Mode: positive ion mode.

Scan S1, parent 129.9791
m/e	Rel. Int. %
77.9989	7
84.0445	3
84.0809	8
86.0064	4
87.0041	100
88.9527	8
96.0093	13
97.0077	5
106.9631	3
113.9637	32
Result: No confident match or formula. Elutes at 0.9 min.

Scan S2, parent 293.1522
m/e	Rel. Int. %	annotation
78.0498	5
86.0965	30	C5H12N+
88.0392	49	C3H6NO2+
120.0811	19	C8H10N+
144.0659	21	C6H10NO3+
163.0427	7	C6H11O3S+
180.0688	100	C6H14NO3S+
229.1547	39	C11H21N2O3+ (CH4OS lost)
246.8524	4
293.1522	30	precursor
Result: Likely formula C12H24N2O4S ([M+H]+, ion C12H25N2O4S+). Likely class: Carboxylic acids and derivatives. (p = 0.90). Elutes at 1.0 min.

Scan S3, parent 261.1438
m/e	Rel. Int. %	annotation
72.0811	12	C4H10N+
86.0965	100	C5H12N+
87.0997	5
102.0548	9	C4H8NO2+
129.0661	5	C5H9N2O2+
132.1018	19	C6H14NO2+
143.1178	12	C7H15N2O+
148.0603	17	C5H10NO4+
162.0762	5	C6H12NO4+ (C5H9NO lost)
183.1127	13	C9H15N2O2+ (C2H6O3 lost)
189.1235	6	C8H17N2O3+ (C3H4O2 lost)
237.9086	5
243.1338	5	C11H19N2O4+ (H2O lost)
Result: Likely formula C11H20N2O5 ([M+H]+, ion C11H21N2O5+). Likely class: Carboxylic acids and derivatives. (p = 0.99). Elutes at 1.0 min.

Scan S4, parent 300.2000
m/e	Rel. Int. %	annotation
70.0654	66
72.0809	11
86.0965	13
87.0441	5	C4H7O2+
89.0597	100	C4H9O2+
116.0705	46
133.0859	60	C6H13O3+
157.1335	8
169.1336	17
177.1122	17
185.1286	6
187.1084	2
195.1223	3
197.1283	15
201.1232	67
202.1264	3
229.1557	2
236.9210	3
239.1492	2
283.1745	54	C12H27O7+ (NH3 lost)
284.1785	5
Result: The ion is C12H30NO7+. Likely class: Organooxygen compounds. (p = 1.00). Elutes at 1.0 min.

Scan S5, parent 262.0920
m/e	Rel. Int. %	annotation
69.0339	5	C4H5O+
84.9597	5
86.0967	15	C5H12N+
87.0442	3
89.8867	2
90.9770	4
97.0287	10	C5H5O2+
125.0237	4
129.0551	14	C6H9O3+
153.0180	22	C7H5O4+
157.0499	4	C7H9O4+
167.0340	100	C8H7O4+ (C2H9NO3 lost)
171.0292	4	C7H7O5+ (C3H9NO2 lost)
185.0440	34	C8H9O5+ (C2H7NO2 lost)
195.0299	2
213.0403	10	C9H9O6+ (CH7NO lost)
217.1547	2
227.0553	24	C10H11O6+ (H2O + NH3 lost)
241.2773	2
245.0671	12	C10H13O7+ (NH3 lost)
Result: Tentative composition C10H16NO7+. (p = 0.81). Elutes at 1.1 min.

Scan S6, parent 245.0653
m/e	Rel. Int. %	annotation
69.0339	16	C4H5O+
84.9600	7
97.0284	19	C5H5O2+
125.0236	8	C6H5O3+
129.0547	5	C6H9O3+
142.0870	3
153.0185	24	C7H5O4+ (C3H8O3 lost)
157.0504	5	C7H9O4+ (C3H4O3 lost)
167.0338	100	C8H7O4+ (C2H6O3 lost)
171.0286	9	C7H7O5+ (C3H6O2 lost)
185.0450	17	C8H9O5+ (C2H4O2 lost)
213.0395	7	C9H9O6+ (CH4O lost)
221.0708	5
227.0549	5	C10H11O6+ (H2O lost)
240.9106	17
Result: Likely formula C10H12O7 ([M+H]+, ion C10H13O7+). (p = 0.80). Elutes at 1.1 min.

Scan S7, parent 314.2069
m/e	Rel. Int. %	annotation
70.0654	59	C4H8N+
72.0810	26	C4H10N+
80.9480	4
87.0440	3
97.0594	2
105.0337	6	C7H5O+
116.0707	10	C5H10NO2+
149.0598	55	C9H9O2+
169.1337	11	C9H17N2O+
171.1496	3
197.1292	13	C10H17N2O2+
215.1392	100	C10H19N2O3+ (C5H9NO lost)
232.9287	15
250.9011	3
250.9382	12
268.9129	5
314.2074	16	precursor
Result: Likely formula C15H27N3O4 ([M+H]+, ion C15H28N3O4+). (p = 0.97). Elutes at 1.1 min.
Ranked candidates for C15H27N3O4 [M+H]+: Val-Val-Pro, CC(C)C(N)C(=O)NC(C(=O)N1CCCC1C(=O)O)C(C)C: 19%; Val-Pro-Val, CC(C)C(N)C(=O)N1CCCC1C(=O)NC(C(=O)O)C(C)C: 14%; Pro-Val-Val, CC(C)C(NC(=O)C(NC(=O)C1CCCN1)C(C)C)C(=O)O: 5%; none of these: 62%

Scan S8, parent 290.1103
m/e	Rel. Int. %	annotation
54.9808	3
55.0546	4
65.8838	3
74.0966	4
84.9600	8
132.0445	16	C8H6NO+
146.0600	61	C9H8NO+
158.0598	100	C10H8NO+
173.0716	5	C10H9N2O+
174.0553	5	C10H8NO2+
175.0868	41	C10H11N2O+
192.9112	14
199.0865	4
202.0496	20	C11H8NO3+ (C3H8N2O lost)
219.0770	30	C11H11N2O3+ (C3H5NO lost)
220.9064	7
226.0996	5
246.1229	12	C13H16N3O2+ (CO2 lost)
248.9007	15
255.0764	8	C14H11N2O3+ (H2O + NH3 lost)
266.9111	18
272.1031	24	C14H14N3O3+ (H2O lost)
Result: The ion is C14H16N3O4+. (p = 0.99). Elutes at 1.2 min.

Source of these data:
Source given for the study: environmental samples
MS platform: Q Exactive
Preparation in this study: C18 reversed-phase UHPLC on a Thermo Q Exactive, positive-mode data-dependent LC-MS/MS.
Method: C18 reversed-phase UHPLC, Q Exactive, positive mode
Title: EMP 500 Metabolomics
MassIVE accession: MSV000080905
